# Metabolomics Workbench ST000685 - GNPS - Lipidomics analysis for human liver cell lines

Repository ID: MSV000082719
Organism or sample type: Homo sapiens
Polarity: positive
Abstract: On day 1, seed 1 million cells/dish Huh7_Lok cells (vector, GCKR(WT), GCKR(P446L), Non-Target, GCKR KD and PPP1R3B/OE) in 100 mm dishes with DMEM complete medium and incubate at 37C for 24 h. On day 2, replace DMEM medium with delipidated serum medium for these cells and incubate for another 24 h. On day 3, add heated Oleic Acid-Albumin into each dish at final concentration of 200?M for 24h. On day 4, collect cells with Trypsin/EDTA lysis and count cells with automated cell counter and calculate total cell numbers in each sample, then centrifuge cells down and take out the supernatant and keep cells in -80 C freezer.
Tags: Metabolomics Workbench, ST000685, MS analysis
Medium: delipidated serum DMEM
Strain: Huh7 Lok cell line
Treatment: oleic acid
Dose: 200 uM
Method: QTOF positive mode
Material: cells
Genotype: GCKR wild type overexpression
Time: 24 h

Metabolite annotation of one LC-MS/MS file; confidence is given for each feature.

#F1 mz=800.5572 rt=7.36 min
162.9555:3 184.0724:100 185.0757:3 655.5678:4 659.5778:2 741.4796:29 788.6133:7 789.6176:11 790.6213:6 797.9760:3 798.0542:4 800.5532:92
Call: Ion formula C45H80NNaO7P+; adduct and structure open. This ion alone may not settle the call.
Peaks: 800.5532: precursor; 741.4796: C42H71NaO7P+ (loss of C3H9N)

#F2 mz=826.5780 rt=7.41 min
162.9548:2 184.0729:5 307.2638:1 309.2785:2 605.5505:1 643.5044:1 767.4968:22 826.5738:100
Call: Unassigned.

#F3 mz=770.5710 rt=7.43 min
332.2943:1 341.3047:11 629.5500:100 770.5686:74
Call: Ion formula C43H81NO8P+; adduct and structure open. Class: Glycerophospholipids.
Peaks: 770.5686: precursor; 629.5500: C41H73O4+; 341.3047: C21H41O3+

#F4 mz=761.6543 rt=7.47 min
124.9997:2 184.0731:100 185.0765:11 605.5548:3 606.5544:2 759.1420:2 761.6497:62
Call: Level 3: SM 38:0;O2 | C43H89N2O6P | [M+H]+. Sum composition; the individual chains are not resolved.
Peaks: 761.6497: precursor; 184.0731: C5H15NO4P+

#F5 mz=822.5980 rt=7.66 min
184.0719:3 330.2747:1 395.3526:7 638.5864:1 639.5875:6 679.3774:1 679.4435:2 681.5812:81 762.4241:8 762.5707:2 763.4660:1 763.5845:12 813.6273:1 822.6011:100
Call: PE 42:5, C47H84NO8P, [M+H]+; phosphatidylethanolamine by its class-specific fragments.
Peaks: 822.6011: precursor; 681.5812: C45H77O4+; 395.3526: C25H47O3+

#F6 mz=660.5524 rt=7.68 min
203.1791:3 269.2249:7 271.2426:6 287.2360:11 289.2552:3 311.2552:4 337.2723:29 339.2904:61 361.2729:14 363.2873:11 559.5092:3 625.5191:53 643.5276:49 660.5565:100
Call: Ion formula C41H74NO5+; adduct and structure open.
Peaks: 660.5565: precursor; 643.5276: C41H71O5+ (loss of NH3); 625.5191: C41H69O4+ (loss of H2O + NH3); 559.5092: C37H67O3+; 363.2873: C23H39O3+; 361.2729: C23H37O3+; 339.2904: C21H39O3+; 337.2723: C21H37O3+; 311.2552: C19H35O3+; 287.2360: C20H31O+; 271.2426: C20H31+; 269.2249: C20H29+; 203.1791: C15H23+

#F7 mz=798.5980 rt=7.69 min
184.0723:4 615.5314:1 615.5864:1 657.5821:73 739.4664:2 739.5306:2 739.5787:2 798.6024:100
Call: Ion formula C45H85NO8P+; adduct and structure open. Class: Glycerophospholipids.
Peaks: 798.6024: precursor; 657.5821: C43H77O4+; 184.0723: C5H15NO4P+

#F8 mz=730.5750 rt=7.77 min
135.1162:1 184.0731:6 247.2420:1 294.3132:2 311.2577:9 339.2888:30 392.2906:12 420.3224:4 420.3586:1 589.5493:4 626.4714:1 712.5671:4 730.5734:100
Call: Ion formula C41H81NO7P+; adduct and structure open. Class: Glycerophospholipids.
Peaks: 730.5734: precursor; 712.5671: C41H79NO6P+ (loss of H2O); 420.3224: C22H47NO4P+; 392.2906: C20H43NO4P+; 339.2888: C21H39O3+; 311.2577: C19H35O3+; 294.3132: C20H40N+; 184.0731: C5H15NO4P+

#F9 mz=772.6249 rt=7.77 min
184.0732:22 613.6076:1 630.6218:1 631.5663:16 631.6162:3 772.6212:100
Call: Level 3: PC O-36:2 | C44H86NO7P | [M+H]+. Only the total of carbons and double bonds is known.
Peaks: 772.6212: precursor; 631.6162: C39H84O3P+; 631.5663: C41H75O4+; 184.0732: C5H15NO4P+

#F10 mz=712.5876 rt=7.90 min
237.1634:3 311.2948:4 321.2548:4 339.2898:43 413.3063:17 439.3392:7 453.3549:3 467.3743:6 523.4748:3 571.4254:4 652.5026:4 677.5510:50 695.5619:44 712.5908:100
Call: Head-group and chain ions give diacylglycerol: DG 18:1_24:6, C45H74O5, [M+NH4]+.
Peaks: 712.5908: precursor; 695.5619: C45H75O5+ (loss of NH3); 677.5510: C45H73O4+ (loss of H2O + NH3); 467.3743: C28H51O5+; 453.3549: C27H49O5+; 439.3392: C26H47O5+; 413.3063: C27H41O3+; 339.2898: C21H39O3+; 321.2548: C24H33+; 311.2948: C20H39O2+; 237.1634: C18H21+

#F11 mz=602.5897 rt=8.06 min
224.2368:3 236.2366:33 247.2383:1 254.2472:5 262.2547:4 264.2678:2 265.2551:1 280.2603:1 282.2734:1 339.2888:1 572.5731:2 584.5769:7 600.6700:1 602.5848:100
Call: Ion formula C40H76NO2+; adduct and structure open. Class: Sphingolipids.
Peaks: 602.5848: precursor; 584.5769: C40H74NO+ (loss of H2O); 572.5731: C39H74NO+ (loss of CH2O); 264.2678: C18H34N+; 254.2472: C16H32NO+; 236.2366: C16H30N+; 224.2368: C15H30N+

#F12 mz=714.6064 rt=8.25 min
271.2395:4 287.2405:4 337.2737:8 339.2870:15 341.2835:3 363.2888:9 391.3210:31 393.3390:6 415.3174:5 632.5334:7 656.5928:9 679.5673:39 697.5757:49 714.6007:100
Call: Level 3: DG 42:6 | C45H76O5 | [M+NH4]+. Sum composition; the individual chains are not resolved.
Peaks: 714.6007: precursor; 697.5757: C45H77O5+ (loss of NH3); 679.5673: C45H75O4+ (loss of H2O + NH3); 656.5928: C43H78NO3+ (loss of C2H2O2); 415.3174: C27H43O3+; 391.3210: C25H43O3+; 363.2888: C23H39O3+; 341.2835: C24H37O+; 339.2870: C21H39O3+; 337.2737: C21H37O3+; 271.2395: C20H31+

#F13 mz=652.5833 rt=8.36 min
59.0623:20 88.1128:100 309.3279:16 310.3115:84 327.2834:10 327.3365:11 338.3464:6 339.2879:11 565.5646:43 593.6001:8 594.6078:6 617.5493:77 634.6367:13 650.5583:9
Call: Ion formula C40H78NO5+; adduct and structure open. Class: Glycerolipids.
Peaks: 617.5493: C40H73O4+ (loss of H2O + NH3); 339.2879: C21H39O3+; 310.3115: C20H40NO+

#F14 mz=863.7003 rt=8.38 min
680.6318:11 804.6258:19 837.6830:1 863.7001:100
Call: Lipid SM 44:2;O2 (C49H97N2O6P, [M+Na]+); chains and positions are not fixed.
Peaks: 863.7001: precursor; 804.6258: C46H88NNaO6P+ (loss of C3H9N)

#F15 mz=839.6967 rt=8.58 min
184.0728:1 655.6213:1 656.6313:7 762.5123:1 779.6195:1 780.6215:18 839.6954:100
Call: Lipid SM 42:0;O2 (C47H97N2O6P, [M+Na]+); chains and positions are not fixed.
Peaks: 839.6954: precursor; 780.6215: C44H88NNaO6P+ (loss of C3H9N)

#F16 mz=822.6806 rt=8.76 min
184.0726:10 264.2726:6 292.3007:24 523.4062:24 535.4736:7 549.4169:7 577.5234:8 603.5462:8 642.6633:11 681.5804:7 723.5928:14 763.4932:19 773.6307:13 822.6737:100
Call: No annotation.

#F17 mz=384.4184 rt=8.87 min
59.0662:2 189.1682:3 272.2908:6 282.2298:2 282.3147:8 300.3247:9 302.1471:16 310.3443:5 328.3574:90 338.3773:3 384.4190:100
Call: Ion formula C25H54NO+; adduct and structure open.
Peaks: 384.4190: precursor; 328.3574: C21H46NO+ (loss of C4H8); 310.3443: C21H44N+ (loss of C4H10O); 300.3247: C19H42NO+ (loss of C6H12); 282.3147: C19H40N+

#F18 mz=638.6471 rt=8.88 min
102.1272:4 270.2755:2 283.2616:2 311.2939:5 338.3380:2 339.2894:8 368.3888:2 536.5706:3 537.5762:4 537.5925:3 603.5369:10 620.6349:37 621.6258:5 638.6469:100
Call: Ion C41H84NO3+, likely [M+H]+ of C41H83NO3; structure open. Class: Sphingolipids.
Peaks: 638.6469: precursor; 620.6349: C41H82NO2+ (loss of H2O); 537.5925: C37H77O+; 368.3888: C24H50NO+; 339.2894: C21H39O3+; 311.2939: C20H39O2+; 283.2616: C18H35O2+; 102.1272: C6H16N+

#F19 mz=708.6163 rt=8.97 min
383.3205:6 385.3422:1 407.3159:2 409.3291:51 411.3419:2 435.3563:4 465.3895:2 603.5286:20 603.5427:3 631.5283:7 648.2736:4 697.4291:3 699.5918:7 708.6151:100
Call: Tentative composition C43H82NO6+.
Peaks: 708.6151: precursor; 631.5283: C40H71O5+ (loss of C3H11NO); 603.5286: C39H71O4+; 409.3291: C25H45O4+; 407.3159: C25H43O4+

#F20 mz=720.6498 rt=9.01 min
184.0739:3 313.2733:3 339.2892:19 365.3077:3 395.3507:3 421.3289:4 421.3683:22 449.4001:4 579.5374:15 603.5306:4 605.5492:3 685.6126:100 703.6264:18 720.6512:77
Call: Fragments are those of a diacylglycerol. Mass fits DG 18:1_24:2, C45H82O5, as [M+NH4]+.
Peaks: 720.6512: precursor; 703.6264: C45H83O5+ (loss of NH3); 685.6126: C45H81O4+ (loss of H2O + NH3); 603.5306: C39H71O4+; 579.5374: C37H71O4+; 421.3683: C27H49O3+; 339.2892: C21H39O3+

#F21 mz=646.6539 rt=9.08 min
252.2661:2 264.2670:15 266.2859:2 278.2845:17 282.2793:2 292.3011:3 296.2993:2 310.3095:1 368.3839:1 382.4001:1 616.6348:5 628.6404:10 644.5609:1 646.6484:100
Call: Level 3: Cer 43:1;O2 | C43H85NO3 | [M+H-H2O]+.
Peaks: 646.6484: precursor; 628.6404: C43H82NO+ (loss of H2O); 616.6348: C42H82NO+ (loss of CH2O); 310.3095: C20H40NO+; 292.3011: C20H38N+; 282.2793: C18H36NO+; 278.2845: C19H36N+; 264.2670: C18H34N+; 252.2661: C17H34N+

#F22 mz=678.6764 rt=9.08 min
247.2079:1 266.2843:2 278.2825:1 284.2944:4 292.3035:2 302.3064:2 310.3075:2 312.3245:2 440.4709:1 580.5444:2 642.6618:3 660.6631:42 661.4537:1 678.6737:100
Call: Ion C44H88NO3+, likely [M+H]+ of C44H87NO3; structure open.
Peaks: 678.6737: precursor; 660.6631: C44H86NO2+ (loss of H2O); 310.3075: C20H40NO+; 302.3064: C18H40NO2+; 284.2944: C18H38NO+; 266.2843: C18H36N+

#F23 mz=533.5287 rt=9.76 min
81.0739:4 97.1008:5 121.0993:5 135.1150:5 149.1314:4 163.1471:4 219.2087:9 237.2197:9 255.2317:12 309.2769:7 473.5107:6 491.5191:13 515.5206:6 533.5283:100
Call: Tentative composition C36H69O2+.
Peaks: 533.5283: precursor; 515.5206: C36H67O+ (loss of H2O); 491.5191: C34H67O+ (loss of C2H2O); 473.5107: C34H65+ (loss of C2H4O2); 309.2769: C20H37O2+; 255.2317: C16H31O2+; 237.2197: C16H29O+; 219.2087: C16H27+; 163.1471: C12H19+; 149.1314: C11H17+; 97.1008: C7H13+

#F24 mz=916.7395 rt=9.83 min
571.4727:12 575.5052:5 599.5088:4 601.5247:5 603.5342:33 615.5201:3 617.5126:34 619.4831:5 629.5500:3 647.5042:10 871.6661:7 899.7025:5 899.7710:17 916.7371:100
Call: Tentative composition C59H98NO6+.
Peaks: 916.7371: precursor; 647.5042: C43H67O4+; 629.5500: C41H73O4+; 617.5126: C39H69O5+; 603.5342: C39H71O4+; 571.4727: C37H63O4+

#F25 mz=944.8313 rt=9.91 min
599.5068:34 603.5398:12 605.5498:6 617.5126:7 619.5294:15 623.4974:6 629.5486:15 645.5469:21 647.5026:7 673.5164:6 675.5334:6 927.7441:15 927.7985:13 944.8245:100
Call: Ion formula C59H110NO7+; adduct and structure open. Class: Glycerolipids.
Peaks: 944.8245: precursor; 927.7985: C59H107O7+ (loss of NH3); 645.5469: C41H73O5+; 629.5486: C41H73O4+; 619.5294: C39H71O5+; 617.5126: C39H69O5+; 605.5498: C39H73O4+; 599.5068: C39H67O4+

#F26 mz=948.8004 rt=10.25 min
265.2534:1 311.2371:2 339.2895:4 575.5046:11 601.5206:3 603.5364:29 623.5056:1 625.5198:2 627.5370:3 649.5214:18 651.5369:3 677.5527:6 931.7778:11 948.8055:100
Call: Ion formula C61H106NO6+; adduct and structure open. Class: Glycerolipids.
Peaks: 948.8055: precursor; 931.7778: C61H103O6+ (loss of NH3); 677.5527: C45H73O4+; 651.5369: C43H71O4+; 649.5214: C43H69O4+; 625.5198: C41H69O4+; 623.5056: C41H67O4+; 575.5046: C37H67O4+; 339.2895: C21H39O3+; 311.2371: C22H31O+

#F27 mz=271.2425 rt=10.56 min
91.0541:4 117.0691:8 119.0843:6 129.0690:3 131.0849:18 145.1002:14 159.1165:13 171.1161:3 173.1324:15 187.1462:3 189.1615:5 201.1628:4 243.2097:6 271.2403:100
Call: Ion formula C20H31+; adduct and structure open.
Peaks: 271.2403: precursor; 243.2097: C18H27+ (loss of C2H4); 201.1628: C15H21+ (loss of C5H10); 187.1462: C14H19+ (loss of C6H12); 173.1324: C13H17+ (loss of C7H14); 171.1161: C13H15+; 159.1165: C12H15+; 145.1002: C11H13+; 131.0849: C10H11+; 129.0690: C10H9+; 119.0843: C9H11+; 117.0691: C9H9+; 91.0541: C7H7+

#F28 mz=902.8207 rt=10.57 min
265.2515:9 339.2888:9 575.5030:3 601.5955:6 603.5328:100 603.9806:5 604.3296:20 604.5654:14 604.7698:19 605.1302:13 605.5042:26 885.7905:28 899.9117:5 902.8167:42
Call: Ion formula C57H108NO6+; adduct and structure open. Class: Glycerolipids.
Peaks: 902.8167: precursor; 885.7905: C57H105O6+ (loss of NH3); 604.5654: C39H74NO3+; 603.5328: C39H71O4+; 601.5955: C41H77O2+; 339.2888: C21H39O3+; 265.2515: C18H33O+

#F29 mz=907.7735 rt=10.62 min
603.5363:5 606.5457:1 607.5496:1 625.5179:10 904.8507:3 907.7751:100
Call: Tentative composition C57H104NaO6+.
Peaks: 907.7751: precursor; 603.5363: C39H71O4+

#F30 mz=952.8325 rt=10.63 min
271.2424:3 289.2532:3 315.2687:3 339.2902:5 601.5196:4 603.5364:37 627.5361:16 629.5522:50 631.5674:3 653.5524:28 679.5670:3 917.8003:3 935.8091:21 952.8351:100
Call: Ion formula C61H110NO6+; adduct and structure open. Class: Glycerolipids.
Peaks: 952.8351: precursor; 935.8091: C61H107O6+ (loss of NH3); 917.8003: C61H105O5+ (loss of H2O + NH3); 679.5670: C45H75O4+; 653.5524: C43H73O4+; 629.5522: C41H73O4+; 627.5361: C41H71O4+; 601.5196: C39H69O4+; 339.2902: C21H39O3+; 315.2687: C22H35O+; 289.2532: C20H33O+; 271.2424: C20H31+
